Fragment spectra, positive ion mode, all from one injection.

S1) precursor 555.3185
mz:120.0808 ab:339
mz:136.0757 ab:42
mz:182.0813 ab:194 = C9H12NO3+
mz:199.1805 ab:61 = C11H23N2O+
mz:227.1755 ab:58 = C12H23N2O2+
mz:233.1650 ab:999 = C14H21N2O+
mz:234.1684 ab:92
mz:249.1600 ab:31
mz:261.1599 ab:978 = C15H21N2O2+
mz:262.1634 ab:121
mz:295.1654 ab:488 = C15H23N2O4+
mz:296.1685 ab:45
mz:374.2441 ab:26
ID: The ion is C30H43N4O6+. Class: Polypeptides. Retention 3.8 min.

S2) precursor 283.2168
mz:105.0699 ab:421 = C8H9+ (loss of C11H18N2)
mz:106.0733 ab:16
mz:227.1544 ab:37 = C15H19N2+ (loss of C4H8)
mz:283.2171 ab:999 = C19H27N2+ precursor
ID: The ion is C19H27N2+. Retention 4.7 min.

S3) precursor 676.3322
mz:110.0714 ab:19 = C5H8N3+
mz:120.0808 ab:27
mz:129.1022 ab:42
mz:136.0760 ab:15
mz:155.0817 ab:15 = C7H11N2O2+
mz:156.0769 ab:11
mz:171.0764 ab:16 = C7H11N2O3+
mz:171.1131 ab:22 = C8H15N2O2+
mz:211.1447 ab:9
mz:215.1389 ab:11
mz:229.1551 ab:30 = C11H21N2O3+
mz:245.1126 ab:10
mz:316.1662 ab:26 = C17H22N3O3+
mz:334.1760 ab:33 = C17H24N3O4+
mz:419.2663 ab:19
mz:420.1899 ab:16 = C22H27N3NaO4+
mz:447.2599 ab:28
mz:448.2647 ab:12
mz:466.1948 ab:19
mz:563.2479 ab:366 = C28H36N4NaO7+ (loss of C6H11NO)
mz:564.2522 ab:58
mz:676.3318 ab:999 = C34H47N5NaO8+ precursor
ID: Ion C34H47N5NaO8+, likely [M+Na]+ of C34H47N5O8; structure open. Class: Carboxylic acids and derivatives. This ion alone may not settle the call. Retention 3.4 min.

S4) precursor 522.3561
mz:104.1070 ab:744 = C5H14NO+
mz:105.1104 ab:22
mz:184.0734 ab:999 = C5H15NO4P+
mz:185.0769 ab:29
mz:504.3452 ab:133 = C26H51NO6P+ (loss of H2O)
mz:505.3486 ab:28
mz:522.3557 ab:126 = C26H53NO7P+ precursor
ID: [M+H]+ of LPC 18:1, C26H52NO7P (rule-based lipid annotation). Retention 7.4 min.

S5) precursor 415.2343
mz:125.0710 ab:77 = C6H9N2O+
mz:129.1022 ab:33
mz:140.0707 ab:43 = C7H10NO2+
mz:159.0919 ab:60 = C10H11N2+
mz:170.0601 ab:48 = C11H8NO+
mz:171.1127 ab:23
mz:183.1493 ab:999 = C10H19N2O+
mz:184.1526 ab:59
mz:188.0707 ab:160 = C11H10NO2+
mz:199.1806 ab:92 = C11H23N2O+
mz:205.0973 ab:145 = C11H13N2O2+
mz:211.1442 ab:433 = C11H19N2O2+
mz:212.1480 ab:29
mz:227.1754 ab:46 = C12H23N2O2+ (loss of C10H8N2O2)
mz:229.1550 ab:120 = C11H21N2O3+ (loss of C11H10N2O)
mz:239.1393 ab:28
mz:256.1447 ab:131 = C15H18N3O+ (loss of C7H13NO3)
mz:284.1396 ab:109 = C16H18N3O2+ (loss of C6H13NO2)
mz:301.1548 ab:71 = C17H21N2O3+ (loss of C5H10N2O)
mz:302.1499 ab:39
mz:318.1814 ab:187 = C17H24N3O3+ (loss of C5H7NO)
mz:415.2336 ab:63 = C22H31N4O4+ precursor
ID: Ion C22H31N4O4+, likely [M+H]+ of C22H30N4O4; structure open. Retention 3.4 min.

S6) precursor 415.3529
mz:115.0867 ab:999 = C5H11N2O+
mz:116.0707 ab:41 = C5H10NO2+
mz:116.0900 ab:29
mz:119.0856 ab:128 = C9H11+
mz:133.0972 ab:27
mz:141.0658 ab:25
mz:157.0973 ab:22
mz:361.3218 ab:57 = C23H41N2O+ (loss of 3 H2O)
mz:379.3323 ab:130 = C23H43N2O2+ (loss of 2 H2O)
mz:397.3428 ab:85 = C23H45N2O3+ (loss of H2O)
mz:398.3247 ab:25
mz:415.3531 ab:27 = C23H47N2O4+ precursor
ID: Ion C23H47N2O4+, likely [M+H]+ of C23H46N2O4; structure open. Class: Carboxylic acids and derivatives. Retention 6.9 min.
Structure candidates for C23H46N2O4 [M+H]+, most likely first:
3-hydroxyoctadecanoyl ornithine, CCCCCCCCCCCCCCCC(O)CC(=O)NC(CCCN)C(=O)O, p=0.20
other, p=0.80

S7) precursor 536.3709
mz:104.1070 ab:707 = C5H14NO+
mz:123.0805 ab:22
mz:124.9999 ab:21
mz:184.0734 ab:999 = C5H15NO4P+
mz:185.0768 ab:23
mz:381.3003 ab:152 = C23H41O4+ (loss of C4H14NO3P)
mz:382.3033 ab:30
mz:518.3607 ab:132 = C27H53NO6P+ (loss of H2O)
mz:519.3639 ab:25
mz:536.3710 ab:129 = C27H55NO7P+ precursor
ID: [M+H]+ of LPC 19:1, C27H54NO7P (rule-based lipid annotation). Retention 7.6 min.

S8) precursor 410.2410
mz:110.0714 ab:769 = C5H8N3+
mz:111.0745 ab:30
mz:116.0705 ab:30
mz:120.0809 ab:159
mz:129.1023 ab:79
mz:136.0757 ab:47
mz:156.0767 ab:33
mz:217.1368 ab:36
mz:223.1556 ab:71 = C11H19N4O+ (loss of C8H13NO4)
mz:233.1398 ab:51 = C12H17N4O+ (loss of C7H15NO4)
mz:233.1647 ab:41 = C14H21N2O+ (loss of C5H11N3O4)
mz:251.1504 ab:401 = C12H19N4O2+ (loss of C7H13NO3)
mz:252.1537 ab:29
mz:261.1349 ab:310 = C13H17N4O2+ (loss of C6H15NO3)
mz:269.1608 ab:158 = C12H21N4O3+ (loss of C7H11NO2)
mz:279.1454 ab:999 = C13H19N4O3+ (loss of C6H13NO2)
mz:280.1490 ab:93
mz:297.1558 ab:93 = C13H21N4O4+ (loss of C6H11NO)
mz:313.1161 ab:80
mz:392.2296 ab:481 = C19H30N5O4+ (loss of H2O)
mz:393.2331 ab:72
mz:410.2406 ab:305 = C19H32N5O5+ precursor
ID: Ion C19H32N5O5+, likely [M+H]+ of C19H31N5O5; structure open. Class: Polypeptides. Retention 3.2 min.

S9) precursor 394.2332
mz:116.0707 ab:47 = C5H10NO2+
mz:120.0809 ab:62
mz:129.1023 ab:49
mz:136.0758 ab:558
mz:137.0791 ab:41
mz:158.0966 ab:560 = C11H12N+
mz:159.1000 ab:44
mz:166.0864 ab:54 = C9H12NO2+
mz:168.0809 ab:49 = C12H10N+
mz:170.0965 ab:74 = C12H12N+
mz:182.0813 ab:43 = C9H12NO3+
mz:184.0758 ab:46 = C12H10NO+
mz:185.1075 ab:102 = C12H13N2+
mz:196.0758 ab:42 = C13H10NO+ (loss of C7H22N2O4)
mz:201.1234 ab:46 = C9H17N2O3+ (loss of C11H15NO2)
mz:229.1187 ab:41 = C10H17N2O4+ (loss of C10H15NO)
mz:231.1706 ab:58 = C11H23N2O3+ (loss of C9H9NO2)
mz:235.1443 ab:999 = C13H19N2O2+ (loss of C7H13NO3)
mz:236.1479 ab:87
mz:263.1392 ab:133 = C14H19N2O3+ (loss of C6H13NO2)
mz:281.1133 ab:50 = C13H17N2O5+ (loss of C7H15N)
mz:377.1499 ab:60
ID: Ion C20H32N3O5+, likely [M+H]+ of C20H31N3O5; structure open. Retention 2.8 min.

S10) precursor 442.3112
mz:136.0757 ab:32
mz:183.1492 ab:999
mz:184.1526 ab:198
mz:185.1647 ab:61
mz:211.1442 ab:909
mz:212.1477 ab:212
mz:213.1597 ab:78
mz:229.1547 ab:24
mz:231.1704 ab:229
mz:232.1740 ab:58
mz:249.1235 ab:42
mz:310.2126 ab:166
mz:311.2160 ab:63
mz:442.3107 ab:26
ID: No annotation. Retention 3.1 min.

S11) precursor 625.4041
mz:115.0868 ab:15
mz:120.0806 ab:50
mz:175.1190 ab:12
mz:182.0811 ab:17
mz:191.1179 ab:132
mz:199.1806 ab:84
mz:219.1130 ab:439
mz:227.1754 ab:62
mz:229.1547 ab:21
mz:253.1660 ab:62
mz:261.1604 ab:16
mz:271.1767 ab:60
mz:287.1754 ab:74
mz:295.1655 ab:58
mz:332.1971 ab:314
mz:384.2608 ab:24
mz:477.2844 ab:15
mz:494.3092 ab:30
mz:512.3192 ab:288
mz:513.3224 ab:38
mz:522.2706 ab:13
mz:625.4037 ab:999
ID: Unknown. Retention 3.9 min.

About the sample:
Sample origin: Pleomorphomonas sp. CF100
Mass spectrometer: Q Exactive
This injection: strain: Pleomorphomonas sp. CF100; medium: R2A; material: culture supernatant; extract: methanol-water (1:1); method: C18 reverse phase, positive mode, Q Exactive
Project: Populus trees 153 microbial isolates
